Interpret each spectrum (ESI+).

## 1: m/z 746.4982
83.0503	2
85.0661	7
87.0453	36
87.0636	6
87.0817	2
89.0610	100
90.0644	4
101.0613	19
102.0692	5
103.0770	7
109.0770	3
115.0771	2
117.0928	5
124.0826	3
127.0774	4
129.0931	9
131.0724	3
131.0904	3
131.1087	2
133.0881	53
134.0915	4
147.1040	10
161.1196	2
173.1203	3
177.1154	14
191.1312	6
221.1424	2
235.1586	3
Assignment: Unknown. tR 9.3 min.

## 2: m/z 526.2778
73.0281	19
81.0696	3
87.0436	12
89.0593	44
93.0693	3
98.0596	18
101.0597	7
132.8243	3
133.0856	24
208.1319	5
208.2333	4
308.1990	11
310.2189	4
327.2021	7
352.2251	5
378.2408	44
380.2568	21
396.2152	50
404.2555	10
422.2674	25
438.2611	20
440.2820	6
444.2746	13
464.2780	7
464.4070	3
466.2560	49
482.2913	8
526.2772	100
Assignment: Ion C28H41NNaO7+, likely [M+Na]+ of C28H41NO7; structure open. tR 9.3 min.
Fragment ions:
  526.2772 = C28H41NNaO7+ precursor
  466.2560 = C26H37NNaO5+ (loss of C2H4O2)
  464.2780 = C27H39NNaO4+ (loss of CH2O3)
  444.2746 = C26H38NO5+ (loss of C2H3NaO2)
  438.2611 = C25H37NNaO4+ (loss of C3H4O3)
  422.2674 = C25H37NNaO3+
  404.2555 = C25H35NNaO2+
  396.2152 = C22H31NNaO4+
  380.2568 = C23H35NNaO2+
  378.2408 = C23H33NNaO2+
  352.2251 = C21H31NNaO2+
  308.1990 = C19H27NNaO+
  101.0597 = C5H9O2+
  98.0596 = C5H8NO+
  93.0693 = C7H9+
  87.0436 = C4H7O2+
  81.0696 = C6H9+
  73.0281 = C3H5O2+
Chance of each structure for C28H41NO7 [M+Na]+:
  Spliceostatin B, C=C1CC(C=CC(C)=CCC2OC(C)C(NC(=O)C=CC(C)OC(C)=O)CC2C)OC(CC(=O)O)C1 0.12
  CC(=O)OC(C)C=CC(=O)NC1CC(C)C(CC=C(C)C=CC2OC3(CC3)CC3(CO3)C2O)OC1C 0.06
  CC(=O)OC(C)C=CC(=O)NC1CC(C)C(CC=C(C)C=CC2CC3(CO3)CC(CC=O)O2)OC1C 0.04
  something else 0.78

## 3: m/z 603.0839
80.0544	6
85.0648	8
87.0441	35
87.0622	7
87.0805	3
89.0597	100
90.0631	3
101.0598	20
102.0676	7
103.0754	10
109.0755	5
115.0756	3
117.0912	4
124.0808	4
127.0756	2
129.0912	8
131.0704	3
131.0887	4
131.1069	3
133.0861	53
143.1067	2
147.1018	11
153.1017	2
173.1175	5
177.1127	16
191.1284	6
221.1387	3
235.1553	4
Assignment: Best formula C23H22O19 as [M+H]+; not identified further. tR 9.2 min.
Fragment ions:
  147.1018 = C7H15O3+
  129.0912 = C7H13O2+
  103.0754 = C5H11O2+
  101.0598 = C5H9O2+
  89.0597 = C4H9O2+
  87.0441 = C4H7O2+
  85.0648 = C5H9O+

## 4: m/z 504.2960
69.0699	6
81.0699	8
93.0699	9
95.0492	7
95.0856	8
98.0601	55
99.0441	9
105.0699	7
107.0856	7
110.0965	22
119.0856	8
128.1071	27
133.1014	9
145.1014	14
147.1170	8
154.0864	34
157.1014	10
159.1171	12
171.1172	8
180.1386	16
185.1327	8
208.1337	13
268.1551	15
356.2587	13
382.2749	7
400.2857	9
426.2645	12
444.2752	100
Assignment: Ion C28H42NO7+, likely [M+H]+ of C28H41NO7; structure open. tR 9.3 min.
Fragment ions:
  444.2752 = C26H38NO5+ (loss of C2H4O2)
  426.2645 = C26H36NO4+ (loss of C2H6O3)
  400.2857 = C25H38NO3+
  382.2749 = C25H36NO2+
  356.2587 = C23H34NO2+
  268.1551 = C14H22NO4+
  208.1337 = C12H18NO2+
  185.1327 = C14H17+
  180.1386 = C11H18NO+
  171.1172 = C13H15+
  159.1171 = C12H15+
  157.1014 = C12H13+
  154.0864 = C8H12NO2+
  147.1170 = C11H15+
  145.1014 = C11H13+
  128.1071 = C7H14NO+
  119.0856 = C9H11+
  110.0965 = C7H12N+
  107.0856 = C8H11+
  105.0699 = C8H9+
  99.0441 = C5H7O2+
  98.0601 = C5H8NO+
  95.0856 = C7H11+
  95.0492 = C6H7O+
  93.0699 = C7H9+
  81.0699 = C6H9+
  69.0699 = C5H9+
Chance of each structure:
  CC(=O)OC(C)C=CC(=O)NC1CC(C)C(CC=C(C)C=CC2OC3(CC3)CC3(CO3)C2O)OC1C as [M+H]+ 0.18
  Spliceostatin B, C=C1CC(C=CC(C)=CCC2OC(C)C(NC(=O)C=CC(C)OC(C)=O)CC2C)OC(CC(=O)O)C1 as [M+H]+ 0.09
  COC1(C)CC2(CO2)C(O)C(C=CC(C)=CCC2OC(C)C(NC(=O)C=CC(C)OC(C)=O)CC2C)O1 as [M+H-H2O]+ 0.03
  something else 0.70

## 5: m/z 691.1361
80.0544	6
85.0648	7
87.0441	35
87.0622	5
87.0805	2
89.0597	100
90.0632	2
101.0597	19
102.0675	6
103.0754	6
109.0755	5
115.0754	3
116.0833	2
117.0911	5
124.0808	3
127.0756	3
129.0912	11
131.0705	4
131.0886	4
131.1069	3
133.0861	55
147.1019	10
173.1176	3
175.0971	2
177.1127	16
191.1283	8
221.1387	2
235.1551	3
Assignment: Best formula C27H30O21 as [M+H]+; not identified further. tR 9.1 min.
Fragment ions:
  191.1283 = C9H19O4+
  177.1127 = C8H17O4+
  147.1019 = C7H15O3+
  129.0912 = C7H13O2+
  117.0911 = C6H13O2+
  103.0754 = C5H11O2+
  101.0597 = C5H9O2+
  89.0597 = C4H9O2+
  87.0441 = C4H7O2+
  85.0648 = C5H9O+

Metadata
Organism or sample type: Burkholderia
Mass spectrometer: Orbitrap ID-X
Study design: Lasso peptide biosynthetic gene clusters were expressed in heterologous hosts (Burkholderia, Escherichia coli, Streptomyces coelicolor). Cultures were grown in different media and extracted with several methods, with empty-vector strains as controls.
Run details: extract: XAD resin; method: Orbitrap ID-X LC-MS/MS
Title: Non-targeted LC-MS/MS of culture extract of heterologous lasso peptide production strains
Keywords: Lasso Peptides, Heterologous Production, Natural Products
